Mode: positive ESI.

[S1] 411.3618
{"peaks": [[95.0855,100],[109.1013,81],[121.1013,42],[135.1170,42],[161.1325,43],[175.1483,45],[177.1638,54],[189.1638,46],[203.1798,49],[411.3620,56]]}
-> Ion formula C29H47O+; adduct and structure open. Eluted at 6.8 min.
Peak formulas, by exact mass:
  95.0855 = C7H11+
  109.1013 = C8H13+
  121.1013 = C9H13+
  135.1170 = C10H15+
  161.1325 = C12H17+
  175.1483 = C13H19+
  177.1638 = C13H21+
  189.1638 = C14H21+
  203.1798 = C15H23+
  411.3620 = C29H47O+ (precursor)

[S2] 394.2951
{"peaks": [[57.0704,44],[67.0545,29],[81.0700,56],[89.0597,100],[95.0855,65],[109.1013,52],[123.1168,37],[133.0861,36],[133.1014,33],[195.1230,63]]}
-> C23H40NO4+; most likely C23H36O4 as [M+NH4]+. No structure assigned. Eluted at 6.8 min.
Peak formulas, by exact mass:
  57.0704 = C4H9+
  67.0545 = C5H7+
  81.0700 = C6H9+
  95.0855 = C7H11+
  109.1013 = C8H13+
  123.1168 = C9H15+
  133.1014 = C10H13+

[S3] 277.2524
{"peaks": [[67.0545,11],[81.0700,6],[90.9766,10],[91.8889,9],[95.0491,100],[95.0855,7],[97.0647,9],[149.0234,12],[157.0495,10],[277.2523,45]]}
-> Ion formula C19H33O+; adduct and structure open. Eluted at 6.8 min.
Peak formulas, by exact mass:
  67.0545 = C5H7+
  81.0700 = C6H9+ loss of C13H24O
  95.0491 = C6H7O+ loss of C13H26
  95.0855 = C7H11+ loss of C12H22O
  97.0647 = C6H9O+ loss of C13H24
  277.2523 = C19H33O+ (precursor)
Ranked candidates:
  1-(furan-2-yl)pentadecan-1-ol, CCCCCCCCCCCCCCC(O)c1ccco1 as [M+H-H2O]+ 8%
  2-[(E)-pentadec-1-enyl]furan, CCCCCCCCCCCCCC=Cc1ccco1 as [M+H]+ 6%
  not listed 86%

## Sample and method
Sample origin: Homo sapiens
Mass spectrometer: Q Exactive
Preparation in this study: Stool extracts, untargeted LC-MS/MS on a Q Exactive, positive mode, 2 µL injection; samples run in two plates with blanks and QC mixes.
Clinical group: schizophrenia
Material: stool
Method: positive mode, Q Exactive
Dataset: Schizophrenia and aging study
